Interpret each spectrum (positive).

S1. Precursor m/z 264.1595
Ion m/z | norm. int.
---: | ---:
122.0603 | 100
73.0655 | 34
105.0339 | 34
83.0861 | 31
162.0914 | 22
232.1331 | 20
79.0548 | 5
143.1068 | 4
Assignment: C15H22NO3+; most likely C15H21NO3 as [M+H]+. No structure assigned. Likely class: Benzene and substituted derivatives. Eluted at 8.5 min.
Candidates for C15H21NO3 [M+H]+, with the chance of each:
  COC(=O)C(C)(C)C(C)(C)NC(=O)c1ccccc1 (in silico), p=19%
  not listed, p=81%
Peak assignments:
  73.0655: C4H9O+
  79.0548: C6H7+
  83.0861: C6H11+
  105.0339: C7H5O+
  122.0603: C7H8NO+
  143.1068: C8H15O2+
  162.0914: C10H12NO+
  232.1331: C14H18NO2+ (loss of CH4O)

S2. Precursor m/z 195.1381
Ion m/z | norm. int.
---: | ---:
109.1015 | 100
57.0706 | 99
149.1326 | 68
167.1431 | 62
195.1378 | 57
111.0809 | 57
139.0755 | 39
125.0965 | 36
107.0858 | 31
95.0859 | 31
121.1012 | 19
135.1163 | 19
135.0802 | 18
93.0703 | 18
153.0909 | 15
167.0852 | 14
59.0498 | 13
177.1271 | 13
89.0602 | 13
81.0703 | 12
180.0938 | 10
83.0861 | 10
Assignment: The ion is C12H19O2+. Eluted at 8.7 min.
Peak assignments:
  57.0706: C4H9+
  59.0498: C3H7O+
  81.0703: C6H9+
  83.0861: C6H11+
  93.0703: C7H9+
  95.0859: C7H11+
  107.0858: C8H11+ (loss of C4H8O2)
  109.1015: C8H13+ (loss of C4H6O2)
  111.0809: C7H11O+ (loss of C5H8O)
  121.1012: C9H13+ (loss of C3H6O2)
  125.0965: C8H13O+ (loss of C4H6O)
  135.0802: C9H11O+ (loss of C3H8O)
  135.1163: C10H15+ (loss of C2H4O2)
  139.0755: C8H11O2+ (loss of C4H8)
  149.1326: C11H17+ (loss of CH2O2)
  153.0909: C9H13O2+ (loss of C3H6)
  167.1431: C11H19O+ (loss of CO)
  177.1271: C12H17O+ (loss of H2O)
  195.1378: precursor

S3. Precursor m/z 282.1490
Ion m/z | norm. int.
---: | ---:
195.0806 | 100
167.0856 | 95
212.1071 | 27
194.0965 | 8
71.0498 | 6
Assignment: C18H20NO2+; most likely C18H19NO2 as [M+H]+. No structure assigned. Eluted at 8.5 min.
Candidates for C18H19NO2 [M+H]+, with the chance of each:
  CCCC(=O)NC(C(=O)c1ccccc1)c1ccccc1 (in silico), p=7%
  2-methyl-N-(2-oxo-1,2-diphenylethyl)propanamide, CC(C)C(=O)NC(C(=O)c1ccccc1)c1ccccc1, p=5%
  not listed, p=88%
Peak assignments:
  71.0498: C4H7O+
  167.0856: C13H11+
  194.0965: C14H12N+ (loss of C4H8O2)
  195.0806: C14H11O+ (loss of C4H9NO)
  212.1071: C14H14NO+ (loss of C4H6O)

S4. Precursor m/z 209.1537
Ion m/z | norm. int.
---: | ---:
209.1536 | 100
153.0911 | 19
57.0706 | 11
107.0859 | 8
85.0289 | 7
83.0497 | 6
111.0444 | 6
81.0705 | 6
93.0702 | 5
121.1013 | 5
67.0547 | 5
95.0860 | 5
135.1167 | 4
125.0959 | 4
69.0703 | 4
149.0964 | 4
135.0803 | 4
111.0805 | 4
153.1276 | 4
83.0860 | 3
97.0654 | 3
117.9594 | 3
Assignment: The ion is C13H21O2+. Eluted at 8.5 min.
Peak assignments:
  57.0706: C4H9+
  67.0547: C5H7+
  69.0703: C5H9+
  81.0705: C6H9+
  83.0497: C5H7O+
  83.0860: C6H11+
  85.0289: C4H5O2+
  93.0702: C7H9+
  95.0860: C7H11+
  97.0654: C6H9O+
  107.0859: C8H11+
  111.0444: C6H7O2+ (loss of C7H14)
  111.0805: C7H11O+ (loss of C6H10O)
  121.1013: C9H13+ (loss of C4H8O2)
  125.0959: C8H13O+ (loss of C5H8O)
  135.0803: C9H11O+ (loss of C4H10O)
  135.1167: C10H15+ (loss of C3H6O2)
  149.0964: C10H13O+ (loss of C3H8O)
  153.0911: C9H13O2+ (loss of C4H8)
  153.1276: C10H17O+ (loss of C3H4O)
  209.1536: precursor

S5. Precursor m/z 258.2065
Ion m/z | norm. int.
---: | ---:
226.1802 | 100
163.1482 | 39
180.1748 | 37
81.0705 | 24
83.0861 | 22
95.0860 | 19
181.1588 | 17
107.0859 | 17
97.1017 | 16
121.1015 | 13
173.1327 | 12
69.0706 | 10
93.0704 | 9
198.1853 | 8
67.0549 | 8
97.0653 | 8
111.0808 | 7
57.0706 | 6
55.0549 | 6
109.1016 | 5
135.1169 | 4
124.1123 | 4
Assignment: C14H28NO3+; most likely C14H27NO3 as [M+H]+. No structure assigned. Likely class: Fatty Acyls. Eluted at 8.4 min.
Candidates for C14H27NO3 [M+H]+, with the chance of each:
  COC(=O)CCCCCCCCCCCC(N)=O (in silico), p=9%
  14-amino-14-oxotetradecanoic acid, NC(=O)CCCCCCCCCCCCC(=O)O (in silico), p=3%
  not listed, p=88%
Peak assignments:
  55.0549: C4H7+
  57.0706: C4H9+
  67.0549: C5H7+
  69.0706: C5H9+
  81.0705: C6H9+
  83.0861: C6H11+
  93.0704: C7H9+
  95.0860: C7H11+
  97.0653: C6H9O+
  97.1017: C7H13+
  107.0859: C8H11+
  109.1016: C8H13+
  111.0808: C7H11O+
  121.1015: C9H13+
  124.1123: C8H14N+
  135.1169: C10H15+
  163.1482: C12H19+ (loss of C2H9NO3)
  173.1327: C13H17+ (loss of CH11NO3)
  180.1748: C12H22N+ (loss of C2H6O3)
  181.1588: C12H21O+ (loss of C2H7NO2)
  198.1853: C12H24NO+ (loss of C2H4O2)
  226.1802: C13H24NO2+ (loss of CH4O)

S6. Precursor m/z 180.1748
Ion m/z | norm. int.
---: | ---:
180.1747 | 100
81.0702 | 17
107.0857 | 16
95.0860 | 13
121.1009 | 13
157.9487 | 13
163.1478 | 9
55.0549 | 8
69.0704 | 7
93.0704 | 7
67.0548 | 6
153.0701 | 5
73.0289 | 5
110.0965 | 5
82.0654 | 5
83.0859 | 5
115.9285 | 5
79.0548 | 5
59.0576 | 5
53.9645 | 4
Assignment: The ion is C12H22N+. Possibly formed in the source. Eluted at 8.5 min.
Peak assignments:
  55.0549: C4H7+
  67.0548: C5H7+
  69.0704: C5H9+
  79.0548: C6H7+
  81.0702: C6H9+ (loss of C6H13N)
  82.0654: C5H8N+ (loss of C7H14)
  83.0859: C6H11+ (loss of C6H11N)
  93.0704: C7H9+ (loss of C5H13N)
  95.0860: C7H11+ (loss of C5H11N)
  107.0857: C8H11+ (loss of C4H11N)
  110.0965: C7H12N+ (loss of C5H10)
  121.1009: C9H13+ (loss of C3H9N)
  163.1478: C12H19+ (loss of NH3)
  180.1747: precursor

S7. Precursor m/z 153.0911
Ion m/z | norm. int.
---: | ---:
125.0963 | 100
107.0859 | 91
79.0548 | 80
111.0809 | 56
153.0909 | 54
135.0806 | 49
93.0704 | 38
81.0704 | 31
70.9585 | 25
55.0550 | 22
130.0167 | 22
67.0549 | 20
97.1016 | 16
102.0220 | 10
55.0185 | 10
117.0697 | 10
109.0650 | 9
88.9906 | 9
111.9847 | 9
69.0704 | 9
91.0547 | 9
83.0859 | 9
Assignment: The ion is C9H13O2+. Possibly formed in the source. Eluted at 8.6 min.
Peak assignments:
  55.0185: C3H3O+ (loss of C6H10O)
  55.0550: C4H7+ (loss of C5H6O2)
  67.0549: C5H7+ (loss of C4H6O2)
  69.0704: C5H9+ (loss of C4H4O2)
  79.0548: C6H7+ (loss of C3H6O2)
  81.0704: C6H9+ (loss of C3H4O2)
  83.0859: C6H11+ (loss of C3H2O2)
  91.0547: C7H7+ (loss of C2H6O2)
  93.0704: C7H9+ (loss of C2H4O2)
  97.1016: C7H13+ (loss of C2O2)
  107.0859: C8H11+ (loss of CH2O2)
  109.0650: C7H9O+ (loss of C2H4O)
  111.0809: C7H11O+ (loss of C2H2O)
  117.0697: C9H9+ (loss of 2 H2O)
  125.0963: C8H13O+ (loss of CO)
  135.0806: C9H11O+ (loss of H2O)
  153.0909: precursor

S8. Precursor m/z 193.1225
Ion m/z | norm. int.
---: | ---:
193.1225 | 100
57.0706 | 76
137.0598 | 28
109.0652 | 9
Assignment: C12H17O2+; most likely C12H16O2 as [M+H]+. No structure assigned. Likely class: Benzene and substituted derivatives. Eluted at 8.6 min.
Candidates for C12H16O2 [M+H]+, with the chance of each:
  3-tert-butyl-4-methoxybenzaldehyde, COc1ccc(C=O)cc1C(C)(C)C, p=10%
  5-tert-butyl-2-methoxybenzaldehyde, COc1ccc(C(C)(C)C)cc1C=O, p=5%
  not listed, p=85%
Peak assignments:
  57.0706: C4H9+
  109.0652: C7H9O+ (loss of C5H8O)
  137.0598: C8H9O2+ (loss of C4H8)
  193.1225: precursor

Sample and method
Source given for the study: environmental samples
MS platform: Q Exactive HF
Preparation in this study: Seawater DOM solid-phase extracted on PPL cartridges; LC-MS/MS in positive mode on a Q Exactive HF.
Setting: ocean cast 43
Material: seawater dissolved organic matter
Extract: PPL solid-phase extraction
Method: LC-MS/MS positive mode, Q Exactive HF
Project: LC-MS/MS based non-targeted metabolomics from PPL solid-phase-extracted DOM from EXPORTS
